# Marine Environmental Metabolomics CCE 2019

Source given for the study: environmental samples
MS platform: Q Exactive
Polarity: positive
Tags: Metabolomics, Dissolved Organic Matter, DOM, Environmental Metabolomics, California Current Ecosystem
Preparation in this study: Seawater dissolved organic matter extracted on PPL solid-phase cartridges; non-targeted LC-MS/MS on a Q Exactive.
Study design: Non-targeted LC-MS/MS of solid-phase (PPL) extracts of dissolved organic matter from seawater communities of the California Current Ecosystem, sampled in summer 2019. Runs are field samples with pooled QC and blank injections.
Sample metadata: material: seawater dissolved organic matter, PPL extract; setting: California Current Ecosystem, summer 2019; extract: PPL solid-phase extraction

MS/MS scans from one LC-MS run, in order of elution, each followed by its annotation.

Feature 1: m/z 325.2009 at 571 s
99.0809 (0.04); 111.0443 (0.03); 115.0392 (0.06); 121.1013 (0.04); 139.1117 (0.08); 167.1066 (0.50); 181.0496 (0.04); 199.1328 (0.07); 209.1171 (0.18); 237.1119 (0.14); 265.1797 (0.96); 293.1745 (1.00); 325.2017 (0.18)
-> Ion formula C18H29O5+; adduct and structure open.
Peak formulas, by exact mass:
  m/z 325.2017 C18H29O5+ precursor
  m/z 293.1745 C17H25O4+ (loss of CH4O)
  m/z 265.1797 C16H25O3+ (loss of C2H4O2)
  m/z 237.1119 C13H17O4+ (loss of C5H12O)
  m/z 209.1171 C12H17O3+
  m/z 199.1328 C11H19O3+
  m/z 181.0496 C9H9O4+
  m/z 167.1066 C10H15O2+
  m/z 139.1117 C9H15O+
  m/z 121.1013 C9H13+
  m/z 115.0392 C5H7O3+

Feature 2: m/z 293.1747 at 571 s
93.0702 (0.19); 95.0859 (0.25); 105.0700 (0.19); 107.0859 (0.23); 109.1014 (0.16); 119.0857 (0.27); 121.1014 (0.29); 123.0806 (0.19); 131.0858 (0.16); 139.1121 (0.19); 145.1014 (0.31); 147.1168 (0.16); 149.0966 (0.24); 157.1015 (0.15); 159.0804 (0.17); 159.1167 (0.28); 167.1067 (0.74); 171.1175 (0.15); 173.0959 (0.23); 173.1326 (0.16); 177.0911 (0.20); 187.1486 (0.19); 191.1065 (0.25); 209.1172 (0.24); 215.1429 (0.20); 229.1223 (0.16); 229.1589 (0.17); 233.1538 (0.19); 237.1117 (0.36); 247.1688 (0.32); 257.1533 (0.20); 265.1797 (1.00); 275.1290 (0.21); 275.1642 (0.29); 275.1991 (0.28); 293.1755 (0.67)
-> Ion formula C17H25O4+; adduct and structure open.
Peak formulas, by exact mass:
  m/z 293.1755 C17H25O4+ precursor
  m/z 275.1642 C17H23O3+ (loss of H2O)
  m/z 265.1797 C16H25O3+ (loss of CO)
  m/z 257.1533 C17H21O2+ (loss of 2 H2O)
  m/z 233.1538 C15H21O2+ (loss of C2H4O2)
  m/z 229.1589 C16H21O+ (loss of CH2O2 + H2O)
  m/z 229.1223 C15H17O2+ (loss of C2H8O2)
  m/z 215.1429 C15H19O+ (loss of C2H6O3)
  m/z 209.1172 C12H17O3+ (loss of C5H8O)
  m/z 191.1065 C12H15O2+
  m/z 187.1486 C14H19+
  m/z 177.0911 C11H13O2+
  m/z 173.1326 C13H17+
  m/z 173.0959 C12H13O+
  m/z 171.1175 C13H15+
  m/z 167.1067 C10H15O2+
  m/z 159.1167 C12H15+
  m/z 159.0804 C11H11O+
  m/z 157.1015 C12H13+
  m/z 149.0966 C10H13O+
  m/z 147.1168 C11H15+
  m/z 145.1014 C11H13+
  m/z 139.1121 C9H15O+
  m/z 131.0858 C10H11+
  m/z 123.0806 C8H11O+
  m/z 121.1014 C9H13+
  m/z 119.0857 C9H11+
  m/z 109.1014 C8H13+
  m/z 107.0859 C8H11+
  m/z 105.0700 C8H9+
  m/z 95.0859 C7H11+
  m/z 93.0702 C7H9+

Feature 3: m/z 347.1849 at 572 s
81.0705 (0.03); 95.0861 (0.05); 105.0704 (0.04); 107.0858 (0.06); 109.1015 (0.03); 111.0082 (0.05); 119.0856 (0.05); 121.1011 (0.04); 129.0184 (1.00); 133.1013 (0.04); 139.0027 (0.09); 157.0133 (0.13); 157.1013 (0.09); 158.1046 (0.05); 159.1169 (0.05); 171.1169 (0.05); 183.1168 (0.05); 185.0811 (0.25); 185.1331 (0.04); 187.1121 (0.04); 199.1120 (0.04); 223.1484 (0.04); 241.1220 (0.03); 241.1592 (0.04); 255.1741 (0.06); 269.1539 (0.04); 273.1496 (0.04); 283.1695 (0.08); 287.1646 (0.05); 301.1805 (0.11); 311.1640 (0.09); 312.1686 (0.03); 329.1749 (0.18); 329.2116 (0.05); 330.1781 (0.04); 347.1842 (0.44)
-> Ion formula C20H27O5+; adduct and structure open.
Peak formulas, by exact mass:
  m/z 347.1842 C20H27O5+ precursor
  m/z 329.1749 C20H25O4+ (loss of H2O)
  m/z 311.1640 C20H23O3+ (loss of 2 H2O)
  m/z 301.1805 C19H25O3+ (loss of CH2O2)
  m/z 287.1646 C18H23O3+ (loss of C2H4O2)
  m/z 283.1695 C19H23O2+ (loss of CH2O2 + H2O)
  m/z 255.1741 C18H23O+ (loss of C2H4O4)
  m/z 187.1121 C13H15O+
  m/z 185.1331 C14H17+
  m/z 185.0811 C9H13O4+
  m/z 183.1168 C14H15+
  m/z 171.1169 C13H15+
  m/z 159.1169 C12H15+
  m/z 157.1013 C12H13+
  m/z 157.0133 C6H5O5+
  m/z 133.1013 C10H13+
  m/z 129.0184 C5H5O4+
  m/z 119.0856 C9H11+
  m/z 111.0082 C5H3O3+
  m/z 107.0858 C8H11+
  m/z 105.0704 C8H9+
  m/z 95.0861 C7H11+

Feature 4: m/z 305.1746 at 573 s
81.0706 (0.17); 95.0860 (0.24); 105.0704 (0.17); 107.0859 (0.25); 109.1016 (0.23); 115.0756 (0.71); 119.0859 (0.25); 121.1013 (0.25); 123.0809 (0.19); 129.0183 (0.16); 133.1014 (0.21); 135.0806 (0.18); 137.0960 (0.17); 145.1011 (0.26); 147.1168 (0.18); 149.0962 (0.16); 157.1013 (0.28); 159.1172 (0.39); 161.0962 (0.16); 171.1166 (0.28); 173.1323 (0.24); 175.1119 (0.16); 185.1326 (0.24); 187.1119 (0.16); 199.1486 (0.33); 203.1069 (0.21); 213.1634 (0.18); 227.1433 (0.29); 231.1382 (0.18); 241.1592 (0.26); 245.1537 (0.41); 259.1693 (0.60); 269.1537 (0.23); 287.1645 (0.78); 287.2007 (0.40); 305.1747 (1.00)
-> Ion formula C18H25O4+; adduct and structure open.
Peak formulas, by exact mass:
  m/z 305.1747 C18H25O4+ precursor
  m/z 287.1645 C18H23O3+ (loss of H2O)
  m/z 269.1537 C18H21O2+ (loss of 2 H2O)
  m/z 259.1693 C17H23O2+ (loss of CH2O2)
  m/z 245.1537 C16H21O2+ (loss of C2H4O2)
  m/z 241.1592 C17H21O+ (loss of CH2O2 + H2O)
  m/z 231.1382 C15H19O2+ (loss of C3H6O2)
  m/z 227.1433 C16H19O+ (loss of C2H6O3)
  m/z 213.1634 C16H21+ (loss of C2H4O4)
  m/z 203.1069 C13H15O2+
  m/z 199.1486 C15H19+
  m/z 187.1119 C13H15O+
  m/z 185.1326 C14H17+
  m/z 175.1119 C12H15O+
  m/z 173.1323 C13H17+
  m/z 171.1166 C13H15+
  m/z 161.0962 C11H13O+
  m/z 159.1172 C12H15+
  m/z 157.1013 C12H13+
  m/z 149.0962 C10H13O+
  m/z 147.1168 C11H15+
  m/z 145.1011 C11H13+
  m/z 137.0960 C9H13O+
  m/z 135.0806 C9H11O+
  m/z 133.1014 C10H13+
  m/z 129.0183 C5H5O4+
  m/z 123.0809 C8H11O+
  m/z 121.1013 C9H13+
  m/z 119.0859 C9H11+
  m/z 115.0756 C6H11O2+
  m/z 109.1016 C8H13+
  m/z 107.0859 C8H11+
  m/z 105.0704 C8H9+
  m/z 95.0860 C7H11+
  m/z 81.0706 C6H9+

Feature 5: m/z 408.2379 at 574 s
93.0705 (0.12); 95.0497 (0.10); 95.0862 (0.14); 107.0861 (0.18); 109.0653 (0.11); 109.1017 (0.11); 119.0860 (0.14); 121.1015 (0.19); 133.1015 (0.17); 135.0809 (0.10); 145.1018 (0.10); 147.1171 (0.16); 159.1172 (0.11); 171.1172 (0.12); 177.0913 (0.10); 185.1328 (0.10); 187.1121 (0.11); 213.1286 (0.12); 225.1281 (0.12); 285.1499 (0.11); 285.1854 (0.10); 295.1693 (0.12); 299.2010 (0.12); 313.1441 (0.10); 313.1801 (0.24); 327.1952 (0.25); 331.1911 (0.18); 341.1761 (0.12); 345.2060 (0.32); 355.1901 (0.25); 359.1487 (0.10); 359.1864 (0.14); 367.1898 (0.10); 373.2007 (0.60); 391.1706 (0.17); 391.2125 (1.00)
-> Likely formula C22H30O6 ([M+NH4]+, ion C22H34NO6+).
Peak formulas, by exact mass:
  m/z 391.2125 C22H31O6+ (loss of NH3)
  m/z 373.2007 C22H29O5+ (loss of H2O + NH3)
  m/z 359.1864 C21H27O5+ (loss of CH7NO)
  m/z 355.1901 C22H27O4+ (loss of 2 H2O + NH3)
  m/z 345.2060 C21H29O4+ (loss of CH5NO2)
  m/z 341.1761 C21H25O4+ (loss of CH9NO2)
  m/z 331.1911 C20H27O4+ (loss of C2H7NO2)
  m/z 313.1801 C20H25O3+ (loss of C2H9NO3)
  m/z 313.1441 C19H21O4+ (loss of C3H13NO2)
  m/z 299.2010 C20H27O2+
  m/z 295.1693 C20H23O2+
  m/z 285.1854 C19H25O2+
  m/z 213.1286 C15H17O+
  m/z 187.1121 C13H15O+
  m/z 185.1328 C14H17+
  m/z 177.0913 C11H13O2+
  m/z 171.1172 C13H15+
  m/z 159.1172 C12H15+
  m/z 147.1171 C11H15+
  m/z 145.1018 C11H13+
  m/z 135.0809 C9H11O+
  m/z 133.1015 C10H13+
  m/z 121.1015 C9H13+
  m/z 119.0860 C9H11+
  m/z 109.1017 C8H13+
  m/z 109.0653 C7H9O+
  m/z 107.0861 C8H11+
  m/z 95.0862 C7H11+
  m/z 95.0497 C6H7O+
  m/z 93.0705 C7H9+

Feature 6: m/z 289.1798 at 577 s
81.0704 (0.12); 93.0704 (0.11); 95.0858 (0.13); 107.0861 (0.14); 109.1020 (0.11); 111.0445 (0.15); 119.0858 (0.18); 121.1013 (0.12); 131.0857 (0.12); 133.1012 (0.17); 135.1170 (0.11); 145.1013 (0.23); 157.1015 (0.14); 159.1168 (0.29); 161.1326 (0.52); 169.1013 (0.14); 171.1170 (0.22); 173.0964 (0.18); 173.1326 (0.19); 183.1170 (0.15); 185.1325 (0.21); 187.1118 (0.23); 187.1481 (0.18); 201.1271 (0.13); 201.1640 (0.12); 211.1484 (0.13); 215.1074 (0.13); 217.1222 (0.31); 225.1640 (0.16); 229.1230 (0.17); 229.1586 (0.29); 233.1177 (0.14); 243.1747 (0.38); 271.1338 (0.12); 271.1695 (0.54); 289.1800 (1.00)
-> Ion formula C18H25O3+; adduct and structure open.
Peak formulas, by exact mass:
  m/z 289.1800 C18H25O3+ precursor
  m/z 271.1695 C18H23O2+ (loss of H2O)
  m/z 243.1747 C17H23O+ (loss of CH2O2)
  m/z 233.1177 C14H17O3+ (loss of C4H8)
  m/z 229.1586 C16H21O+ (loss of C2H4O2)
  m/z 229.1230 C15H17O2+ (loss of C3H8O)
  m/z 225.1640 C17H21+ (loss of CH2O2 + H2O)
  m/z 217.1222 C14H17O2+ (loss of C4H8O)
  m/z 215.1074 C14H15O2+ (loss of C4H10O)
  m/z 211.1484 C16H19+ (loss of C2H6O3)
  m/z 201.1640 C15H21+ (loss of C3H4O3)
  m/z 201.1271 C14H17O+ (loss of C4H8O2)
  m/z 187.1481 C14H19+
  m/z 187.1118 C13H15O+
  m/z 185.1325 C14H17+
  m/z 183.1170 C14H15+
  m/z 173.1326 C13H17+
  m/z 173.0964 C12H13O+
  m/z 171.1170 C13H15+
  m/z 169.1013 C13H13+
  m/z 161.1326 C12H17+
  m/z 159.1168 C12H15+
  m/z 157.1015 C12H13+
  m/z 145.1013 C11H13+
  m/z 135.1170 C10H15+
  m/z 133.1012 C10H13+
  m/z 131.0857 C10H11+
  m/z 121.1013 C9H13+
  m/z 119.0858 C9H11+
  m/z 111.0445 C6H7O2+
  m/z 109.1020 C8H13+
  m/z 107.0861 C8H11+
  m/z 95.0858 C7H11+
  m/z 93.0704 C7H9+
  m/z 81.0704 C6H9+

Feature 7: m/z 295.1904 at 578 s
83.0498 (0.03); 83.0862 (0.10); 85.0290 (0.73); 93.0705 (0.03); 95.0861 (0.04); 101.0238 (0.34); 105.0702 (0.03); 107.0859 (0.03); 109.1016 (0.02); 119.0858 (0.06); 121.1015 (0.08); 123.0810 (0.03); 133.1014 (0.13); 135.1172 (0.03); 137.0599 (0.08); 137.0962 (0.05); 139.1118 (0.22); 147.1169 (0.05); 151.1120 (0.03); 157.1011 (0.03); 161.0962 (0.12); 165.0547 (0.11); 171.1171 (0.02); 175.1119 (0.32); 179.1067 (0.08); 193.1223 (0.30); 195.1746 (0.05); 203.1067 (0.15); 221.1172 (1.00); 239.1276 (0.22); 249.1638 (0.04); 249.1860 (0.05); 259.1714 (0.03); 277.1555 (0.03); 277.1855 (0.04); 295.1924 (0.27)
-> Ion formula C17H27O4+; adduct and structure open.
Peak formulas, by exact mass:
  m/z 295.1924 C17H27O4+ precursor
  m/z 249.1860 C16H25O2+ (loss of CH2O2)
  m/z 239.1276 C13H19O4+ (loss of C4H8)
  m/z 221.1172 C13H17O3+ (loss of C4H10O)
  m/z 195.1746 C13H23O+
  m/z 193.1223 C12H17O2+
  m/z 179.1067 C11H15O2+
  m/z 175.1119 C12H15O+
  m/z 165.0547 C9H9O3+
  m/z 161.0962 C11H13O+
  m/z 147.1169 C11H15+
  m/z 139.1118 C9H15O+
  m/z 137.0962 C9H13O+
  m/z 137.0599 C8H9O2+
  m/z 133.1014 C10H13+
  m/z 121.1015 C9H13+
  m/z 119.0858 C9H11+
  m/z 101.0238 C4H5O3+
  m/z 95.0861 C7H11+
  m/z 85.0290 C4H5O2+
  m/z 83.0862 C6H11+

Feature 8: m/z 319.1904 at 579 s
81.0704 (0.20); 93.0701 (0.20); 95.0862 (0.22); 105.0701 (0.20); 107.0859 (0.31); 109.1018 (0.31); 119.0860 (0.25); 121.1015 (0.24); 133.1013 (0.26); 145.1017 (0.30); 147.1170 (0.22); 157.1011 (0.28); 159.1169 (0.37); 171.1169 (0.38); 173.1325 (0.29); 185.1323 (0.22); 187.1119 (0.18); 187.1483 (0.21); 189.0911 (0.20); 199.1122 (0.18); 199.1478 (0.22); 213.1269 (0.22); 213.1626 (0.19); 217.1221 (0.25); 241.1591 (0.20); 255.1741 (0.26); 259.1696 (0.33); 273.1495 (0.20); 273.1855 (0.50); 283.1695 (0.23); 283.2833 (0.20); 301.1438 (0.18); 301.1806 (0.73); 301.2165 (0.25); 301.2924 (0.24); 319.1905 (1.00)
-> Ion formula C19H27O4+; adduct and structure open.
Peak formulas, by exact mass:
  m/z 319.1905 C19H27O4+ precursor
  m/z 301.1806 C19H25O3+ (loss of H2O)
  m/z 283.1695 C19H23O2+ (loss of 2 H2O)
  m/z 273.1855 C18H25O2+ (loss of CH2O2)
  m/z 273.1495 C17H21O3+ (loss of C2H6O)
  m/z 259.1696 C17H23O2+ (loss of C2H4O2)
  m/z 255.1741 C18H23O+ (loss of CH2O2 + H2O)
  m/z 241.1591 C17H21O+ (loss of C2H6O3)
  m/z 217.1221 C14H17O2+
  m/z 199.1478 C15H19+
  m/z 199.1122 C14H15O+
  m/z 189.0911 C12H13O2+
  m/z 187.1483 C14H19+
  m/z 187.1119 C13H15O+
  m/z 185.1323 C14H17+
  m/z 173.1325 C13H17+
  m/z 171.1169 C13H15+
  m/z 159.1169 C12H15+
  m/z 157.1011 C12H13+
  m/z 147.1170 C11H15+
  m/z 145.1017 C11H13+
  m/z 133.1013 C10H13+
  m/z 121.1015 C9H13+
  m/z 119.0860 C9H11+
  m/z 109.1018 C8H13+
  m/z 107.0859 C8H11+
  m/z 105.0701 C8H9+
  m/z 95.0862 C7H11+
  m/z 93.0701 C7H9+
  m/z 81.0704 C6H9+

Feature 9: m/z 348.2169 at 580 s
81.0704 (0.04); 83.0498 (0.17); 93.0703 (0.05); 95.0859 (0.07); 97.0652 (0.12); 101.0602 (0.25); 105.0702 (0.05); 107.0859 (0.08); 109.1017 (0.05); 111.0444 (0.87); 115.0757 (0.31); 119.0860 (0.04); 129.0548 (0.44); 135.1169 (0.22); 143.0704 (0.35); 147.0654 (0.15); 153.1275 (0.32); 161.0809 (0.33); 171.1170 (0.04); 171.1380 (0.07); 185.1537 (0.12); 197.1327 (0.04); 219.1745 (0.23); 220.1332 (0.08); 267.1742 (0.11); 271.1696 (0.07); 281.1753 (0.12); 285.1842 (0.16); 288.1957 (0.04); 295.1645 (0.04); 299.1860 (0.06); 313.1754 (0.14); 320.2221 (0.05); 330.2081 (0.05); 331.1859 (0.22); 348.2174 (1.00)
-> Ion formula C20H30NO4+; adduct and structure open.
Peak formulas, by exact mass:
  m/z 348.2174 C20H30NO4+ precursor
  m/z 330.2081 C20H28NO3+ (loss of H2O)
  m/z 320.2221 C19H30NO3+ (loss of CO)
  m/z 288.1957 C18H26NO2+ (loss of C2H4O2)
  m/z 281.1753 C16H25O4+ (loss of C4H5N)
  m/z 271.1696 C18H23O2+ (loss of C2H7NO2)
  m/z 267.1742 C19H23O+ (loss of CH7NO3)
  m/z 220.1332 C13H18NO2+
  m/z 219.1745 C15H23O+
  m/z 197.1327 C15H17+
  m/z 185.1537 C11H21O2+
  m/z 171.1380 C10H19O2+
  m/z 171.1170 C13H15+
  m/z 161.0809 C7H13O4+
  m/z 153.1275 C10H17O+
  m/z 147.0654 C6H11O4+
  m/z 143.0704 C7H11O3+
  m/z 135.1169 C10H15+
  m/z 129.0548 C6H9O3+
  m/z 119.0860 C9H11+
  m/z 115.0757 C6H11O2+
  m/z 111.0444 C6H7O2+
  m/z 109.1017 C8H13+
  m/z 107.0859 C8H11+
  m/z 105.0702 C8H9+
  m/z 101.0602 C5H9O2+
  m/z 97.0652 C6H9O+
  m/z 95.0859 C7H11+
  m/z 93.0703 C7H9+
  m/z 83.0498 C5H7O+
  m/z 81.0704 C6H9+

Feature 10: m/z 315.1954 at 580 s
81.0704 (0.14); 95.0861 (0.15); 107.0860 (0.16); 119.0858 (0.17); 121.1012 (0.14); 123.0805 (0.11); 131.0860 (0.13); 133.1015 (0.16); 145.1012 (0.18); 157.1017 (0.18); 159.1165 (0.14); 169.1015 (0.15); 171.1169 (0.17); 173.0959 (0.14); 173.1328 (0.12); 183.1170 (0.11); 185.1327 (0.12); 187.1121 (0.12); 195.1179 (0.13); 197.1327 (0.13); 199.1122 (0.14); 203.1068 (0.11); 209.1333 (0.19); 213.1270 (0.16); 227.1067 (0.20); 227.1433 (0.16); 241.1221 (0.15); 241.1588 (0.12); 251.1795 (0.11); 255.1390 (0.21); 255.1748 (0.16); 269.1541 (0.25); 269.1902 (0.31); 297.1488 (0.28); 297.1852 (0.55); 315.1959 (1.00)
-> Ion formula C20H27O3+; adduct and structure open.
Peak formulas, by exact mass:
  m/z 315.1959 C20H27O3+ precursor
  m/z 297.1852 C20H25O2+ (loss of H2O)
  m/z 269.1902 C19H25O+ (loss of CH2O2)
  m/z 269.1541 C18H21O2+ (loss of C2H6O)
  m/z 255.1748 C18H23O+ (loss of C2H4O2)
  m/z 255.1390 C17H19O2+ (loss of C3H8O)
  m/z 251.1795 C19H23+ (loss of CH2O2 + H2O)
  m/z 241.1588 C17H21O+ (loss of C3H6O2)
  m/z 241.1221 C16H17O2+ (loss of C4H10O)
  m/z 227.1433 C16H19O+ (loss of C4H8O2)
  m/z 227.1067 C15H15O2+ (loss of C5H12O)
  m/z 213.1270 C15H17O+
  m/z 209.1333 C16H17+
  m/z 203.1068 C13H15O2+
  m/z 199.1122 C14H15O+
  m/z 197.1327 C15H17+
  m/z 195.1179 C15H15+
  m/z 187.1121 C13H15O+
  m/z 185.1327 C14H17+
  m/z 183.1170 C14H15+
  m/z 173.1328 C13H17+
  m/z 173.0959 C12H13O+
  m/z 171.1169 C13H15+
  m/z 169.1015 C13H13+
  m/z 159.1165 C12H15+
  m/z 157.1017 C12H13+
  m/z 145.1012 C11H13+
  m/z 133.1015 C10H13+
  m/z 131.0860 C10H11+
  m/z 123.0805 C8H11O+
  m/z 121.1012 C9H13+
  m/z 119.0858 C9H11+
  m/z 107.0860 C8H11+
  m/z 95.0861 C7H11+
  m/z 81.0704 C6H9+

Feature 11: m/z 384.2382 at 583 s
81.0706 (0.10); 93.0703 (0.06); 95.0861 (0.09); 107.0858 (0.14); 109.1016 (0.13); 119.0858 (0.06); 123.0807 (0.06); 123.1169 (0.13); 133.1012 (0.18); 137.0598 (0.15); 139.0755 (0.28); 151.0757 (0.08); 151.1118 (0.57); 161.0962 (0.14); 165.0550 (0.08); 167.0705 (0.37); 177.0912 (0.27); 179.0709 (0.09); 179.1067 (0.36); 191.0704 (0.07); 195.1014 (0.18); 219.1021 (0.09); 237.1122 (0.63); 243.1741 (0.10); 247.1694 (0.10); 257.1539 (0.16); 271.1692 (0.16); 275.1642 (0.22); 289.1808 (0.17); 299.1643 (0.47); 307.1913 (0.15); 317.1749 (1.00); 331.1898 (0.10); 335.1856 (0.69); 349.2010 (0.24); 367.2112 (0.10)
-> Likely formula C20H30O6 ([M+NH4]+, ion C20H34NO6+).
Peak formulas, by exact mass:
  m/z 349.2010 C20H29O5+ (loss of H2O + NH3)
  m/z 335.1856 C19H27O5+ (loss of CH7NO)
  m/z 317.1749 C19H25O4+ (loss of CH9NO2)
  m/z 307.1913 C18H27O4+ (loss of C2H7NO2)
  m/z 299.1643 C19H23O3+ (loss of CH11NO3)
  m/z 289.1808 C18H25O3+ (loss of C2H9NO3)
  m/z 275.1642 C17H23O3+
  m/z 271.1692 C18H23O2+
  m/z 257.1539 C17H21O2+
  m/z 247.1694 C16H23O2+
  m/z 243.1741 C17H23O+
  m/z 237.1122 C13H17O4+
  m/z 195.1014 C11H15O3+
  m/z 191.0704 C11H11O3+
  m/z 179.1067 C11H15O2+
  m/z 179.0709 C10H11O3+
  m/z 177.0912 C11H13O2+
  m/z 167.0705 C9H11O3+
  m/z 165.0550 C9H9O3+
  m/z 161.0962 C11H13O+
  m/z 151.1118 C10H15O+
  m/z 151.0757 C9H11O2+
  m/z 139.0755 C8H11O2+
  m/z 137.0598 C8H9O2+
  m/z 133.1012 C10H13+
  m/z 123.1169 C9H15+
  m/z 123.0807 C8H11O+
  m/z 119.0858 C9H11+
  m/z 109.1016 C8H13+
  m/z 107.0858 C8H11+
  m/z 95.0861 C7H11+
  m/z 93.0703 C7H9+
  m/z 81.0706 C6H9+

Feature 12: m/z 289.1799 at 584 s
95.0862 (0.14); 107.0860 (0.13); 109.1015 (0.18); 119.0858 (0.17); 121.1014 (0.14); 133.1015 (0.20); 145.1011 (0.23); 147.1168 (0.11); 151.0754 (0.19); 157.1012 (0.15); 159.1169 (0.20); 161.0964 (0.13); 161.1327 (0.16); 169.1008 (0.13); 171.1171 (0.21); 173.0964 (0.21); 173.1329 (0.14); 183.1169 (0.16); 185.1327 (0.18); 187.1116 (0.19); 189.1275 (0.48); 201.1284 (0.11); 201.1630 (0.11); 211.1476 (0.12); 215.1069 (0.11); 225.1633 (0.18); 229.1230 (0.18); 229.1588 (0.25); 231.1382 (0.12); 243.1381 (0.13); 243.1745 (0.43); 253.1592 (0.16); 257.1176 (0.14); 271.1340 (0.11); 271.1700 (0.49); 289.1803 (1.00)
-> Ion formula C18H25O3+; adduct and structure open.
Peak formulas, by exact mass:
  m/z 289.1803 C18H25O3+ precursor
  m/z 271.1700 C18H23O2+ (loss of H2O)
  m/z 253.1592 C18H21O+ (loss of 2 H2O)
  m/z 243.1745 C17H23O+ (loss of CH2O2)
  m/z 243.1381 C16H19O2+ (loss of C2H6O)
  m/z 231.1382 C15H19O2+ (loss of C3H6O)
  m/z 229.1588 C16H21O+ (loss of C2H4O2)
  m/z 229.1230 C15H17O2+ (loss of C3H8O)
  m/z 215.1069 C14H15O2+ (loss of C4H10O)
  m/z 201.1284 C14H17O+ (loss of C4H8O2)
  m/z 189.1275 C13H17O+
  m/z 187.1116 C13H15O+
  m/z 185.1327 C14H17+
  m/z 183.1169 C14H15+
  m/z 173.1329 C13H17+
  m/z 173.0964 C12H13O+
  m/z 171.1171 C13H15+
  m/z 169.1008 C13H13+
  m/z 161.1327 C12H17+
  m/z 161.0964 C11H13O+
  m/z 159.1169 C12H15+
  m/z 157.1012 C12H13+
  m/z 151.0754 C9H11O2+
  m/z 147.1168 C11H15+
  m/z 145.1011 C11H13+
  m/z 133.1015 C10H13+
  m/z 121.1014 C9H13+
  m/z 119.0858 C9H11+
  m/z 109.1015 C8H13+
  m/z 107.0860 C8H11+
  m/z 95.0862 C7H11+
